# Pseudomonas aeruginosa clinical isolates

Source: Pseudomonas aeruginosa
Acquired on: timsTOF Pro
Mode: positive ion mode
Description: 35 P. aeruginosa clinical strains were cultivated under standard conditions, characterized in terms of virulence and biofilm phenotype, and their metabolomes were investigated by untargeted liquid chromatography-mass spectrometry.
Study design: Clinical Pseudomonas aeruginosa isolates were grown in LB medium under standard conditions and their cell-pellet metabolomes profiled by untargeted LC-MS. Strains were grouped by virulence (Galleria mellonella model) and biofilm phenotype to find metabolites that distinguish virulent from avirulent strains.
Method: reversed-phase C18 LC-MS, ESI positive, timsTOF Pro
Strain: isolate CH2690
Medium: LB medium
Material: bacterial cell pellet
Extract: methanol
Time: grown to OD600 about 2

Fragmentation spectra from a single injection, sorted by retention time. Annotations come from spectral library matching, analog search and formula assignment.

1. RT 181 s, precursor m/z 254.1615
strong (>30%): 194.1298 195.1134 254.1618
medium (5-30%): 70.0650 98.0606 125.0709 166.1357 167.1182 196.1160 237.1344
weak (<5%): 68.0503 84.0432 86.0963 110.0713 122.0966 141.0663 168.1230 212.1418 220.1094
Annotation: The ion is C11H20N5O2+. Likely class: Carboxylic acids and derivatives. Estimated probability 1.00.
Peak assignments: 70.0650: C4H8N+; 98.0606: C5H8NO+; 125.0709: C6H9N2O+; 167.1182: C9H15N2O+; 194.1298: C10H16N3O+; 195.1134: C10H15N2O2+; 237.1344: C11H17N4O2+; 254.1618: precursor

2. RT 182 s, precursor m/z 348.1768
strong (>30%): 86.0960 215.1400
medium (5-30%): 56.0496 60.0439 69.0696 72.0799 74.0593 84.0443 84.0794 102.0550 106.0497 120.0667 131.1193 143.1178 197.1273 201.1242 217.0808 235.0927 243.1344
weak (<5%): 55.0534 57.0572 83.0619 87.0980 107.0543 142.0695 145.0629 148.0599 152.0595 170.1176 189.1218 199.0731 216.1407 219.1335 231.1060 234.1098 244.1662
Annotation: Ion C14H26N3O7+, likely [M+H]+ of C14H25N3O7; structure open. Likely class: Polypeptides. Estimated probability 0.95.
Peak assignments: 56.0496: C3H6N+; 60.0439: C2H6NO+; 69.0696: C5H9+; 72.0799: C4H10N+; 74.0593: C3H8NO+; 84.0443: C4H6NO+; 86.0960: C5H12N+; 102.0550: C4H8NO2+; 106.0497: C3H8NO3+; 143.1178: C7H15N2O+; 148.0599: C5H10NO4+; 201.1242: C9H17N2O3+; 215.1400: C10H19N2O3+; 235.0927: C8H15N2O6+; 243.1344: C11H19N2O4+
Candidates for C14H25N3O7 [M+H]+, with the chance of each: Glu-Leu-Ser, CC(C)CC(NC(=O)C(N)CCC(=O)O)C(=O)NC(CO)C(=O)O: 4%; Leu-Glu-Ser, CC(C)CC(N)C(=O)NC(CCC(=O)O)C(=O)NC(CO)C(=O)O: 4%; Ile-Glu-Ser, CCC(C)C(N)C(=O)NC(CCC(=O)O)C(=O)NC(CO)C(=O)O: 4%; none of these: 88%

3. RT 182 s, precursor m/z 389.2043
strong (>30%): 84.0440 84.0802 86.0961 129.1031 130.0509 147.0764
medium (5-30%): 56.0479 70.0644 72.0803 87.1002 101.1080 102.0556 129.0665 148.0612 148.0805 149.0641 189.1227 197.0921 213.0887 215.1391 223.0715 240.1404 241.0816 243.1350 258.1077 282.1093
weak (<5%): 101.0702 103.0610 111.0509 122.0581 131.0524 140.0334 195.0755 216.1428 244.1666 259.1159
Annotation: Ion C16H29N4O7+, likely [M+H]+ of C16H28N4O7; structure open. Estimated probability 0.92.
Peak assignments: 70.0644: C4H8N+; 72.0803: C4H10N+; 84.0440: C4H6NO+; 84.0802: C5H10N+; 86.0961: C5H12N+; 101.0702: C4H9N2O+; 101.1080: C5H13N2+; 102.0556: C4H8NO2+; 129.0665: C5H9N2O2+; 129.1031: C6H13N2O+; 130.0509: C5H8NO3+; 147.0764: C5H11N2O3+; 148.0612: C5H10NO4+; 189.1227: C8H17N2O3+; 197.0921: C9H13N2O3+; 215.1391: C10H19N2O3+; 241.0816: C10H13N2O5+; 243.1350: C11H19N2O4+; 244.1666: C11H22N3O3+; 258.1077: C10H16N3O5+

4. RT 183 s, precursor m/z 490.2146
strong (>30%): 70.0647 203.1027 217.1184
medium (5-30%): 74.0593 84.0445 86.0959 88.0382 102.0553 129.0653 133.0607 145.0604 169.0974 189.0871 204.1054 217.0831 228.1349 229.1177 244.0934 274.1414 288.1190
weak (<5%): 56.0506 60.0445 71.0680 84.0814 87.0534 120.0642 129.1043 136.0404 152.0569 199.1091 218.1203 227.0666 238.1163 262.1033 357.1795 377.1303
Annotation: Ion C19H32N5O10+, likely [M+H]+ of C19H31N5O10; structure open. Likely class: Polypeptides. Estimated probability 0.94.
Peak assignments: 70.0647: C4H8N+; 74.0593: C3H8NO+; 84.0445: C4H6NO+; 84.0814: C5H10N+; 86.0959: C5H12N+; 102.0553: C4H8NO2+; 129.0653: C5H9N2O2+; 133.0607: C4H9N2O3+; 145.0604: C5H9N2O3+; 169.0974: C8H13N2O2+; 189.0871: C7H13N2O4+; 203.1027: C8H15N2O4+; 217.0831: C8H13N2O5+; 217.1184: C9H17N2O4+; 227.0666: C9H11N2O5+; 228.1349: C10H18N3O3+; 229.1177: C10H17N2O4+; 244.0934: C9H14N3O5+; 262.1033: C9H16N3O6+; 288.1190: C11H18N3O6+

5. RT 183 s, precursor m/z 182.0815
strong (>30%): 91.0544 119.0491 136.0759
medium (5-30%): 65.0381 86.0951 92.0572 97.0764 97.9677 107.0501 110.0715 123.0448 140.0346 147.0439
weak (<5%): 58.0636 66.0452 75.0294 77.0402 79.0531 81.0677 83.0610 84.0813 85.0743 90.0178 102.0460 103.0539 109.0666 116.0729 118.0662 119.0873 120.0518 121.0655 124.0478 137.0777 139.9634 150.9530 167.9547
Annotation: Formula C9H11NO3, ion [M+H]+. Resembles Tyrosine (NC(Cc1ccc(O)cc1)C(=O)O) but not peak for peak; possibly an isomer. The isomer 3-Hydroxyphenylalanine (NC(Cc1cccc(O)c1)C(=O)O) fits about as well. Compound class: Organic acids and derivatives > Carboxylic acids and derivatives.
Peak assignments: 65.0381: C5H5+; 91.0544: C7H7+; 103.0539: C8H7+; 107.0501: C7H7O+; 118.0662: C8H8N+; 119.0491: C8H7O+; 121.0655: C8H9O+; 123.0448: C7H7O2+; 136.0759: C8H10NO+; 147.0439: C9H7O2+

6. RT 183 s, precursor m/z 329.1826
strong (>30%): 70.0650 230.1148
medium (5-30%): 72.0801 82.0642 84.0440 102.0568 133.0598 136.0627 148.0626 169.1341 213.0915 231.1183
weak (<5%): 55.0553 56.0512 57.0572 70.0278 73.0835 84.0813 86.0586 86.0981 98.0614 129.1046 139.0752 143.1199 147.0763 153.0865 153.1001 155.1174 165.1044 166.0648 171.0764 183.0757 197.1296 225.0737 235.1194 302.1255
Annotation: Ion C14H25N4O5+, likely [M+H]+ of C14H24N4O5; structure open. Estimated probability 0.96.
Peak assignments: 70.0650: C4H8N+; 72.0801: C4H10N+; 82.0642: C5H8N+; 84.0440: C4H6NO+; 148.0626: C8H8N2O+•; 169.1341: C9H17N2O+
Candidates for C14H24N4O5 [M+H]+, with the chance of each: Val-Pro-Asn, CC(C)C(N)C(=O)N1CCCC1C(=O)NC(CC(N)=O)C(=O)O: 59%; none of these: 41%

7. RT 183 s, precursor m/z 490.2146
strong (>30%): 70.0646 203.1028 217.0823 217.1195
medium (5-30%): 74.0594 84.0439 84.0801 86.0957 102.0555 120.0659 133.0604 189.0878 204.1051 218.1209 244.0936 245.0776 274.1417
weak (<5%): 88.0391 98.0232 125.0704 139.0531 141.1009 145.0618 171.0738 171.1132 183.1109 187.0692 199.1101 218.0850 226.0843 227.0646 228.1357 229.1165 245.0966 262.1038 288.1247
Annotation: Ion C19H32N5O10+, likely [M+H]+ of C19H31N5O10; structure open. Likely class: Polypeptides. Estimated probability 0.95.
Peak assignments: 70.0646: C4H8N+; 74.0594: C3H8NO+; 84.0439: C4H6NO+; 84.0801: C5H10N+; 86.0957: C5H12N+; 102.0555: C4H8NO2+; 120.0659: C4H10NO3+; 133.0604: C4H9N2O3+; 189.0878: C7H13N2O4+; 203.1028: C8H15N2O4+; 217.0823: C8H13N2O5+; 244.0936: C9H14N3O5+; 245.0776: C9H13N2O6+; 262.1038: C9H16N3O6+

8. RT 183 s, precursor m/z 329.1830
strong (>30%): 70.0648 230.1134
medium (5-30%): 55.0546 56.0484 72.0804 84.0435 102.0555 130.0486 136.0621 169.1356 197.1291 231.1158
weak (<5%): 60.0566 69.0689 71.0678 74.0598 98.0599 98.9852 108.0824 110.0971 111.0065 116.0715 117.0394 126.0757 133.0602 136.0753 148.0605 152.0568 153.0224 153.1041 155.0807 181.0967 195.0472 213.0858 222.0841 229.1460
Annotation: Ion C14H25N4O5+, likely [M+H]+ of C14H24N4O5; structure open. Estimated probability 0.95.
Peak assignments: 55.0546: C4H7+; 70.0648: C4H8N+; 72.0804: C4H10N+; 102.0555: C4H8NO2+; 136.0753: C8H10NO+; 155.0807: C7H11N2O2+; 197.1291: C10H17N2O2+; 230.1134: C9H16N3O4+
Candidates for C14H24N4O5 [M+H]+, with the chance of each: Val-Pro-Asn, CC(C)C(N)C(=O)N1CCCC1C(=O)NC(CC(N)=O)C(=O)O: 59%; none of these: 41%

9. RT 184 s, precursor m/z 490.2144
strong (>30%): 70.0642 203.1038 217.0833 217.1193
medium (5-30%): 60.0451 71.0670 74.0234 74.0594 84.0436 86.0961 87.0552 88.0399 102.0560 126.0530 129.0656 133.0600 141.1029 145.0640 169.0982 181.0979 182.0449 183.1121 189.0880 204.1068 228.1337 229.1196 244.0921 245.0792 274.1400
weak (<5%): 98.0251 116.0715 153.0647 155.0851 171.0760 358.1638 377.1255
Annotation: Ion C19H32N5O10+, likely [M+H]+ of C19H31N5O10; structure open. Likely class: Polypeptides. Estimated probability 0.93.
Peak assignments: 60.0451: C2H6NO+; 74.0234: C2H4NO2+; 74.0594: C3H8NO+; 84.0436: C4H6NO+; 86.0961: C5H12N+; 87.0552: C3H7N2O+; 88.0399: C3H6NO2+; 102.0560: C4H8NO2+; 129.0656: C5H9N2O2+; 141.1029: C7H13N2O+; 145.0640: C10H9O+; 169.0982: C8H13N2O2+; 171.0760: C7H11N2O3+; 181.0979: C9H13N2O2+; 182.0449: C8H8NO4+; 183.1121: C9H15N2O2+; 189.0880: C7H13N2O4+; 203.1038: C8H15N2O4+; 217.1193: C9H17N2O4+; 228.1337: C10H18N3O3+; 244.0921: C9H14N3O5+; 245.0792: C12H11N3O3+•; 274.1400: C11H20N3O5+

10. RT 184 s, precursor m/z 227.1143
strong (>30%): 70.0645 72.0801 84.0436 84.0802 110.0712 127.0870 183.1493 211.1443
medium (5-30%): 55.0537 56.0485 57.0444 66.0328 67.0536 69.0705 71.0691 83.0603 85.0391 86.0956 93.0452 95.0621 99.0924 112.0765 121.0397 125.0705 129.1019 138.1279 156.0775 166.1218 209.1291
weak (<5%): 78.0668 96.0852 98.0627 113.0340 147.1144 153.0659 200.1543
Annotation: Ion C9H15N4O3+, likely [M+H]+ of C9H14N4O3; structure open. Estimated probability 0.92.
Peak assignments: 55.0537: C4H7+; 57.0444: C2H5N2+; 67.0536: C5H7+; 69.0705: C5H9+; 70.0645: C4H8N+; 72.0801: C4H10N+; 83.0603: C4H7N2+; 84.0436: C4H6NO+; 84.0802: C5H10N+; 85.0391: C3H5N2O+; 86.0956: C5H12N+; 93.0452: C5H5N2+; 99.0924: C5H11N2+; 110.0712: C5H8N3+; 113.0340: C4H5N2O2+; 121.0397: C6H5N2O+; 125.0705: C6H9N2O+; 127.0870: C6H11N2O+; 129.1019: C6H13N2O+; 153.0659: C7H9N2O2+; 156.0775: C6H10N3O2+

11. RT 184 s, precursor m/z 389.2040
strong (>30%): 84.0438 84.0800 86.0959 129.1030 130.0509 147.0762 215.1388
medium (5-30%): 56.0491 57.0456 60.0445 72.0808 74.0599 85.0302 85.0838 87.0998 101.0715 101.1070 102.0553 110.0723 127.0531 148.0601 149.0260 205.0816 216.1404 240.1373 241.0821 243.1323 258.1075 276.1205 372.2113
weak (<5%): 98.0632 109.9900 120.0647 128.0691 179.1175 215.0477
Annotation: Ion C16H29N4O7+, likely [M+H]+ of C16H28N4O7; structure open. Estimated probability 0.93.
Peak assignments: 56.0491: C3H6N+; 57.0456: C2H5N2+; 60.0445: C2H6NO+; 72.0808: C4H10N+; 74.0599: C3H8NO+; 84.0438: C4H6NO+; 84.0800: C5H10N+; 86.0959: C5H12N+; 101.0715: C4H9N2O+; 101.1070: C5H13N2+; 102.0553: C4H8NO2+; 129.1030: C6H13N2O+; 130.0509: C5H8NO3+; 147.0762: C5H11N2O3+; 148.0601: C5H10NO4+; 179.1175: C10H15N2O+; 205.0816: C7H13N2O5+; 215.1388: C10H19N2O3+; 240.1373: C14H16N4+•; 241.0821: C10H13N2O5+
Candidates for C16H28N4O7 [M+H]+, with the chance of each: Leu-Glu-Gln, CC(C)CC(N)C(=O)NC(CCC(=O)O)C(=O)NC(CCC(N)=O)C(=O)O: 8%; Ile-Glu-Gln, CCC(C)C(N)C(=O)NC(CCC(=O)O)C(=O)NC(CCC(N)=O)C(=O)O: 6%; none of these: 86%

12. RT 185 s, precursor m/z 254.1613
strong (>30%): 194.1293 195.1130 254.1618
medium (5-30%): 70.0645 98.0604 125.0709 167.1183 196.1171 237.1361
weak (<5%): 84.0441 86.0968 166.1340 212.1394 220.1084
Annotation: The ion is C11H20N5O2+. Likely class: Carboxylic acids and derivatives. Estimated probability 1.00.
Peak assignments: 70.0645: C4H8N+; 84.0441: C4H6NO+; 98.0604: C5H8NO+; 125.0709: C6H9N2O+; 166.1340: C9H16N3+; 167.1183: C9H15N2O+; 194.1293: C10H16N3O+; 195.1130: C10H15N2O2+; 254.1618: precursor

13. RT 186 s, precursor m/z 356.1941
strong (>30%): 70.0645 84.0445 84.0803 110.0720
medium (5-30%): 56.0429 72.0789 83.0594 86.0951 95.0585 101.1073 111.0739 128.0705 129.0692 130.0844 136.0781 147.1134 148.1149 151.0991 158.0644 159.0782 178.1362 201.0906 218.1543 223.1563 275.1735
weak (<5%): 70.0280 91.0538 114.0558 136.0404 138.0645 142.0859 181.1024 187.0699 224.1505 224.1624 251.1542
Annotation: Ion C15H26N5O5+, likely [M+H]+ of C15H25N5O5; structure open. Likely class: Polypeptides. Estimated probability 0.93.
Peak assignments: 70.0280: C3H4NO+; 70.0645: C4H8N+; 84.0445: C4H6NO+; 84.0803: C5H10N+; 91.0538: C7H7+; 101.1073: C5H13N2+; 110.0720: C5H8N3+; 114.0558: C5H8NO2+; 128.0705: C6H10NO2+; 129.0692: C10H9+; 136.0404: C7H6NO2+; 142.0859: C7H12NO2+; 147.1134: C6H15N2O2+; 178.1362: C12H18O+•; 223.1563: C11H19N4O+; 224.1505: C10H18N5O+

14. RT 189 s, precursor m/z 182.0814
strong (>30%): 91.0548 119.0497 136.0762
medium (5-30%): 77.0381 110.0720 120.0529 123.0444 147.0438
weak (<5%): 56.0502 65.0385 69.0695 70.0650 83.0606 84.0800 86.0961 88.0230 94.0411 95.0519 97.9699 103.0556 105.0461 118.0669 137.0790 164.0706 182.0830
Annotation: Tentative: Tyrosine (C9H11NO3, [M+H]+), c1cc(O)ccc1CC(N)C(=O)O, or a close isomer. Ambiguous: 3-Hydroxyphenylalanine (NC(Cc1cccc(O)c1)C(=O)O) fits too. Belongs to Organic acids and derivatives > Carboxylic acids and derivatives.
Peak assignments: 65.0385: C5H5+; 77.0381: C6H5+; 91.0548: C7H7+; 119.0497: C8H7O+; 123.0444: C7H7O2+; 136.0762: C8H10NO+; 147.0438: C9H7O2+; 182.0830: precursor

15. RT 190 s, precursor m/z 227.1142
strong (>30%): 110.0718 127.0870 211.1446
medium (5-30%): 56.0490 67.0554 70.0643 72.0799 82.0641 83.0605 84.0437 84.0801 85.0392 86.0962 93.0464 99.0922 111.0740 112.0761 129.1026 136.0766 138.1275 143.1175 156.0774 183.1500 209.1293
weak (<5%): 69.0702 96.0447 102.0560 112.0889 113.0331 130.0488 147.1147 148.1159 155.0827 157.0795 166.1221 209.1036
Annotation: Ion C9H15N4O3+, likely [M+H]+ of C9H14N4O3; structure open. Estimated probability 0.92.
Peak assignments: 56.0490: C3H6N+; 69.0702: C5H9+; 70.0643: C4H8N+; 72.0799: C4H10N+; 83.0605: C4H7N2+; 84.0437: C4H6NO+; 84.0801: C5H10N+; 85.0392: C3H5N2O+; 86.0962: C5H12N+; 99.0922: C5H11N2+; 110.0718: C5H8N3+; 127.0870: C6H11N2O+; 129.1026: C6H13N2O+; 136.0766: C8H10NO+; 143.1175: C7H15N2O+; 156.0774: C6H10N3O2+; 209.1036: C9H13N4O2+

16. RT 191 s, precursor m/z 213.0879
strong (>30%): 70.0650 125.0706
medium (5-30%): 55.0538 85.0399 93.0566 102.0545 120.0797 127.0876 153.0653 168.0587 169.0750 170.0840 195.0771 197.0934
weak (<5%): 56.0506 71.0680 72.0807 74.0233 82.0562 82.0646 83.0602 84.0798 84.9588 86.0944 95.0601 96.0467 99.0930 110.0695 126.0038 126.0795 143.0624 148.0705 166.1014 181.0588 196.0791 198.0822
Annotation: Ion C9H13N2O4+, likely [M+H]+ of C9H12N2O4; structure open. Likely class: Carboxylic acids and derivatives. Estimated probability 0.95.
Peak assignments: 55.0538: C4H7+; 70.0650: C4H8N+; 85.0399: C3H5N2O+; 102.0545: C4H8NO2+; 125.0706: C6H9N2O+; 127.0876: C6H11N2O+; 153.0653: C7H9N2O2+; 195.0771: C9H11N2O3+
Candidates for C9H12N2O4 [M+H]+, with the chance of each: O=C(O)CC1NC(=O)C2CCCN2C1=O: 30%; O=C(O)CC1NC(=O)N2CCCC2C1=O (in silico): 3%; none of these: 67%

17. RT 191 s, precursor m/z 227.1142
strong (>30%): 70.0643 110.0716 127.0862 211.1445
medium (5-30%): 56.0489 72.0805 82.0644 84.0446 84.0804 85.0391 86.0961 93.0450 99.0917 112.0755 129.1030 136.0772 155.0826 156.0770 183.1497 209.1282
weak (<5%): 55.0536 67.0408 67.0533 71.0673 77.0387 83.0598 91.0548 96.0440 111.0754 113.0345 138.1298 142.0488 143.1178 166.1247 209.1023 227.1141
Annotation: Ion C9H15N4O3+, likely [M+H]+ of C9H14N4O3; structure open. Estimated probability 0.92.
Peak assignments: 55.0536: C4H7+; 56.0489: C3H6N+; 67.0533: C5H7+; 70.0643: C4H8N+; 72.0805: C4H10N+; 82.0644: C5H8N+; 83.0598: C4H7N2+; 84.0446: C4H6NO+; 84.0804: C5H10N+; 85.0391: C3H5N2O+; 86.0961: C5H12N+; 93.0450: C5H5N2+; 99.0917: C5H11N2+; 110.0716: C5H8N3+; 127.0862: C6H11N2O+; 129.1030: C6H13N2O+; 143.1178: C7H15N2O+; 155.0826: C7H11N2O2+; 156.0770: C6H10N3O2+; 227.1141: precursor

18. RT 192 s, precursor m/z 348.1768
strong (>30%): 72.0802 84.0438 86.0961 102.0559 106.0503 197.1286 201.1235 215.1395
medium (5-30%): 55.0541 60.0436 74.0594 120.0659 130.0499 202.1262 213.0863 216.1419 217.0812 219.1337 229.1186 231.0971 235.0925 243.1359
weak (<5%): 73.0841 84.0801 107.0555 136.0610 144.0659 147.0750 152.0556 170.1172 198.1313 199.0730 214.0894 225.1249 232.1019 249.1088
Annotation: Ion C14H26N3O7+, likely [M+H]+ of C14H25N3O7; structure open. Likely class: Polypeptides. Estimated probability 0.98.
Peak assignments: 55.0541: C4H7+; 60.0436: C2H6NO+; 72.0802: C4H10N+; 74.0594: C3H8NO+; 84.0438: C4H6NO+; 86.0961: C5H12N+; 102.0559: C4H8NO2+; 106.0503: C3H8NO3+; 120.0659: C4H10NO3+; 130.0499: C5H8NO3+; 170.1172: C9H16NO2+; 197.1286: C10H17N2O2+; 201.1235: C9H17N2O3+; 213.0863: C9H13N2O4+; 215.1395: C10H19N2O3+; 217.0812: C8H13N2O5+; 219.1337: C9H19N2O4+; 229.1186: C10H17N2O4+; 231.0971: C9H15N2O5+; 235.0925: C8H15N2O6+
